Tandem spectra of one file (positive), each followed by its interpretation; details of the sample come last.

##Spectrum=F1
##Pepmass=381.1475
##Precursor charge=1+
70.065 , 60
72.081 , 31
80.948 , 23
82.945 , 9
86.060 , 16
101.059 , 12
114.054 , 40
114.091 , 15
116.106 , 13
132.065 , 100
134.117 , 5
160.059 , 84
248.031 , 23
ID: EGTA, C14H24N2O10, [M+H]+, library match (level 2). SMILES O(CCOCCN(CC(=O)O)CC(=O)O)CCN(CC(=O)O)CC(=O)O. tR 3.0 min.
Peaks: m/z 70.065 C4H8N+; m/z 72.081 C4H10N+; m/z 86.060 C4H8NO+; m/z 114.054 C5H8NO2+; m/z 114.091 C6H12NO+; m/z 116.106 C6H14NO+; m/z 132.065 C5H10NO3+; m/z 134.117 C6H16NO2+; m/z 160.059 C6H10NO4+

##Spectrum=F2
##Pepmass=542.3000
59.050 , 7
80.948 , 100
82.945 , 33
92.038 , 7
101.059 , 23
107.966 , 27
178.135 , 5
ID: Unassigned. tR 3.7 min.

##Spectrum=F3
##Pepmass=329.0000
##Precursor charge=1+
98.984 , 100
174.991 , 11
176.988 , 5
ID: Ion C10H14KN2O4S2+, likely [M+K]+ of C10H14N2O4S2; structure open. Estimated probability 1.00. tR 3.8 min.
Peaks: m/z 98.984 C2H4KO2+; m/z 176.988 C6H6KN2S+

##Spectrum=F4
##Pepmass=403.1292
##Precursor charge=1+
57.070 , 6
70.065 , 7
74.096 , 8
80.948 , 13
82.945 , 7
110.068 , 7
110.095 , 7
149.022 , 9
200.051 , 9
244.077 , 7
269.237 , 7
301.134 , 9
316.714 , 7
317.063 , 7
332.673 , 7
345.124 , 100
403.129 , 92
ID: Tentative composition C14H24N2NaO10+. Estimated probability 0.64. tR 3.9 min.
Possible structures for C14H24N2O10 [M+Na]+ (probability): 0.16 EGTA, O=C(O)CN(CCOCCOCCN(CC(=O)O)CC(=O)O)CC(=O)O; 0.84 none of these
Peaks: m/z 57.070 C4H9+; m/z 70.065 C4H8N+; m/z 74.096 C4H12N+; m/z 149.022 C8H5O3+; m/z 244.077 C8H15NNaO6+; m/z 301.134 C11H22N2NaO6+; m/z 345.124 C12H22N2NaO8+ loss of C2H2O2; m/z 403.129 precursor

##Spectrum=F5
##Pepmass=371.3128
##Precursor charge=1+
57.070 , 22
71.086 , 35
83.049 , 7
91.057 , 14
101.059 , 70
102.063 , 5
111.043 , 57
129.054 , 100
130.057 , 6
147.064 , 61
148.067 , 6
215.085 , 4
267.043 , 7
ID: Neutral formula C22H42O4 ([M+H]+); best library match Di(2-ethylhexyl) adipate, SMILES CCCCC(CC)COC(=O)CCCCC(=O)OCC(CC)CCCC. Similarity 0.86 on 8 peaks. tR 4.1 min.
Peaks: m/z 57.070 C4H9+; m/z 71.086 C5H11+; m/z 83.049 C5H7O+; m/z 101.059 C5H9O2+; m/z 111.043 C6H7O2+; m/z 129.054 C6H9O3+; m/z 147.064 C6H11O4+

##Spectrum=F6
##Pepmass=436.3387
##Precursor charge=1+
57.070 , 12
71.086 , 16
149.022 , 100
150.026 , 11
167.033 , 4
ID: Ion C26H46NO4+, likely [M+NH4]+ of C26H42O4; structure open. Class: Benzene and substituted derivatives. Estimated probability 0.90. tR 4.2 min.
Possible structures for C26H42O4 [M+NH4]+ (probability): 0.11 Dinonyl phthalate, CCCCCCCCCOC(=O)c1ccccc1C(=O)OCCCCCCCCC; 0.05 Octyl decyl phthalate, CCCCCCCCCCOC(=O)c1ccccc1C(=O)OCCCCCCCC; 0.04 1-O-heptyl 2-O-undecyl benzene-1,2-dicarboxylate, CCCCCCCCCCCOC(=O)c1ccccc1C(=O)OCCCCCCC; 0.03 bis(2-ethylheptyl) benzene-1,2-dicarboxylate, CCCCCC(CC)COC(=O)c1ccccc1C(=O)OCC(CC)CCCCC; 0.77 none of these
Peaks: m/z 57.070 C4H9+; m/z 71.086 C5H11+; m/z 149.022 C8H5O3+; m/z 167.033 C8H7O4+

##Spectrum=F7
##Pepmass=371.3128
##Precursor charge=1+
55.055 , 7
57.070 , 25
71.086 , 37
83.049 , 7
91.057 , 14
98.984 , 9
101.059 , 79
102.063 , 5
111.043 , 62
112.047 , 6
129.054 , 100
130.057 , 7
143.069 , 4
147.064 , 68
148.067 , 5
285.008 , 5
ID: Neutral formula C22H42O4 ([M+H]+); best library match Di(2-ethylhexyl) adipate, SMILES CCCCC(CC)COC(=O)CCCCC(=O)OCC(CC)CCCC. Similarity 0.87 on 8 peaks. tR 5.0 min.
Peaks: m/z 55.055 C4H7+; m/z 57.070 C4H9+; m/z 71.086 C5H11+; m/z 83.049 C5H7O+; m/z 101.059 C5H9O2+; m/z 111.043 C6H7O2+; m/z 129.054 C6H9O3+; m/z 147.064 C6H11O4+

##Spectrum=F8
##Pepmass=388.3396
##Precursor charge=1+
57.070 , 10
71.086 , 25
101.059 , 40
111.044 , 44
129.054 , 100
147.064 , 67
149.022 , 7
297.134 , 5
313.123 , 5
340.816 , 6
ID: Ion formula C22H46NO4+; adduct and structure open. Class: Fatty Acyls. Estimated probability 1.00. tR 5.9 min.
Peaks: m/z 57.070 C4H9+; m/z 71.086 C5H11+; m/z 101.059 C5H9O2+; m/z 111.044 C6H7O2+; m/z 129.054 C6H9O3+; m/z 147.064 C6H11O4+

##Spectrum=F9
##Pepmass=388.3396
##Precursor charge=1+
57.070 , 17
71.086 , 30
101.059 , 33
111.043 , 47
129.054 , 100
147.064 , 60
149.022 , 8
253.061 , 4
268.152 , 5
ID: Ion formula C22H46NO4+; adduct and structure open. Estimated probability 1.00. tR 6.6 min.
Peaks: m/z 57.070 C4H9+; m/z 71.086 C5H11+; m/z 101.059 C5H9O2+; m/z 111.043 C6H7O2+; m/z 129.054 C6H9O3+; m/z 147.064 C6H11O4+

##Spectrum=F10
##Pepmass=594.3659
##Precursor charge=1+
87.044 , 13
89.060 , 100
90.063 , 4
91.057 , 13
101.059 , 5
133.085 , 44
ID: Ion C25H56NO14+, likely [M+NH4]+ of C25H52O14; structure open. Class: Glycerolipids. Estimated probability 0.94. tR 9.1 min.
Possible structures for C25H52O14 [M+NH4]+ (probability): 0.07 OCCOCCOCCOCCOCCOCCOCC(O)COCCOCCOCCOCCOCCO (in silico); 0.05 OCCOCCOCCOCCOCCOCCOCCOCCOCCOCCOCCOCC(O)CO (in silico); 0.04 COC(O)COCCOCCOCCOCCOCCOCCOCCOCCOCCOCCOCCO; 0.03 OCCOCCOCCOCCOCCOCCOCCOCC(O)COCCOCCOCCOCCO (in silico); 0.81 none of these
Peaks: m/z 87.044 C4H7O2+; m/z 89.060 C4H9O2+; m/z 101.059 C5H9O2+; m/z 133.085 C6H13O3+

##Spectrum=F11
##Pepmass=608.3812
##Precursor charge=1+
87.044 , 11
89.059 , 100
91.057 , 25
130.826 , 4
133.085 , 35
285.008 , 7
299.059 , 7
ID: HO-PEG13-OH, OCCOCCOCCOCCOCCOCCOCCOCCOCCOCCOCCOCCOCCO; C26H54O14, [M+NH4]+. No standard was run. Estimated probability 0.93. tR 9.3 min.
Possible structures for C26H54O14 [M+NH4]+ (probability): 0.93 HO-PEG13-OH, OCCOCCOCCOCCOCCOCCOCCOCCOCCOCCOCCOCCOCCO; 0.07 none of these
Peaks: m/z 87.044 C4H7O2+; m/z 89.059 C4H9O2+; m/z 133.085 C6H13O3+; m/z 299.059 C9H15O11+

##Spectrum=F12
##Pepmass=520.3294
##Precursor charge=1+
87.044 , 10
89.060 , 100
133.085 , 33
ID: [M+NH4]+ of undecaethylene glycol (C22H46O12); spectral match. OCCOCCOCCOCCOCCOCCOCCOCCOCCOCCOCCO. tR 9.3 min.
Peaks: m/z 87.044 C4H7O2+; m/z 89.060 C4H9O2+; m/z 133.085 C6H13O3+

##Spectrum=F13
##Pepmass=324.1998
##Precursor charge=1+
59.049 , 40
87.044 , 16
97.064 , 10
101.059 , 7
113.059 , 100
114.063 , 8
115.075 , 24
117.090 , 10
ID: Ion C14H30NO7+, likely [M+NH4]+ of C14H26O7; structure open. Estimated probability 0.93. tR 10.8 min.
Peaks: m/z 59.049 C3H7O+; m/z 87.044 C4H7O2+; m/z 97.064 C6H9O+; m/z 101.059 C5H9O2+; m/z 113.059 C6H9O2+; m/z 115.075 C6H11O2+; m/z 117.090 C6H13O2+

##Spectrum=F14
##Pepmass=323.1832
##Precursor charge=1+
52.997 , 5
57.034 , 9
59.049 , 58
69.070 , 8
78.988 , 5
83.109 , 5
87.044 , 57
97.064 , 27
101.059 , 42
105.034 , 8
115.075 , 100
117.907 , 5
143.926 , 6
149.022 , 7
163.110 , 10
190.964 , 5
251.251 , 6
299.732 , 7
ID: Ion formula C18H27O5+; adduct and structure open. This ion alone may not settle the call. Estimated probability 0.96. tR 12.4 min.
Peaks: m/z 57.034 C3H5O+; m/z 59.049 C3H7O+; m/z 69.070 C5H9+; m/z 87.044 C4H7O2+; m/z 97.064 C6H9O+; m/z 101.059 C5H9O2+; m/z 105.034 C7H5O+; m/z 115.075 C6H11O2+; m/z 149.022 C8H5O3+; m/z 163.110 C11H15O+

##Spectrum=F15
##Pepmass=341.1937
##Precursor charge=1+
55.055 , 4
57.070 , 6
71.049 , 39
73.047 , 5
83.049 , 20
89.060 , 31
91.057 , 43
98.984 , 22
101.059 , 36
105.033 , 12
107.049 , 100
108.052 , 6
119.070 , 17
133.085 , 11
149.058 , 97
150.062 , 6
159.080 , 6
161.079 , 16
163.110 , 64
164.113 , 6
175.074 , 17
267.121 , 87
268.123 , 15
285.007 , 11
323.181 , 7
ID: Ion formula C18H29O6+; adduct and structure open. Estimated probability 1.00. tR 12.4 min.
Peaks: m/z 55.055 C4H7+; m/z 57.070 C4H9+; m/z 71.049 C4H7O+; m/z 83.049 C5H7O+; m/z 89.060 C4H9O2+; m/z 101.059 C5H9O2+; m/z 105.033 C7H5O+; m/z 107.049 C7H7O+; m/z 119.070 C5H11O3+; m/z 133.085 C6H13O3+; m/z 149.058 C9H9O2+; m/z 159.080 C11H11O+; m/z 161.079 C7H13O4+; m/z 163.110 C11H15O+; m/z 175.074 C11H11O2+; m/z 267.121 C14H19O5+ loss of C4H10O

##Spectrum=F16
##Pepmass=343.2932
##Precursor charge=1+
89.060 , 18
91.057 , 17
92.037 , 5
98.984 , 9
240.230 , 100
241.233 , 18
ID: Ion formula C19H39N2O3+; adduct and structure open. Estimated probability 1.00. tR 13.1 min.
Peaks: m/z 240.230 C15H30NO+

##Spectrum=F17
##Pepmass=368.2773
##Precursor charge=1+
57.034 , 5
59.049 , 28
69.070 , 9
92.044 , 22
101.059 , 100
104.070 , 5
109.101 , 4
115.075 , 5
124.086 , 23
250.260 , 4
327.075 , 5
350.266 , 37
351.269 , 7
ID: Ion formula C21H38NO4+; adduct and structure open. Estimated probability 0.98. tR 13.4 min.
Peaks: m/z 57.034 C3H5O+; m/z 59.049 C3H7O+; m/z 69.070 C5H9+; m/z 101.059 C5H9O2+; m/z 104.070 C4H10NO2+; m/z 109.101 C8H13+; m/z 115.075 C6H11O2+; m/z 350.266 C21H36NO3+ loss of H2O

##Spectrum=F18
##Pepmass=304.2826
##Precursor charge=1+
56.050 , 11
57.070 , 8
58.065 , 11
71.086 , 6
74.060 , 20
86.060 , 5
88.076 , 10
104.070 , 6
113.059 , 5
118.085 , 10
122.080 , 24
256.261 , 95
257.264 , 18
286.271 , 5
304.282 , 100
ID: Ion formula C17H38NO3+; adduct and structure open. Estimated probability 0.98. tR 13.5 min.
Peaks: m/z 56.050 C3H6N+; m/z 57.070 C4H9+; m/z 58.065 C3H8N+; m/z 71.086 C5H11+; m/z 74.060 C3H8NO+; m/z 86.060 C4H8NO+; m/z 88.076 C4H10NO+; m/z 104.070 C4H10NO2+; m/z 113.059 C6H9O2+; m/z 118.085 C5H12NO2+; m/z 122.080 C4H12NO3+; m/z 256.261 C16H34NO+ loss of CH4O2; m/z 286.271 C17H36NO2+ loss of H2O; m/z 304.282 precursor

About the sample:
Sample origin: Theonella swinhoei
MS platform: Q Exactive
Strain: yellow chemotype
Dataset: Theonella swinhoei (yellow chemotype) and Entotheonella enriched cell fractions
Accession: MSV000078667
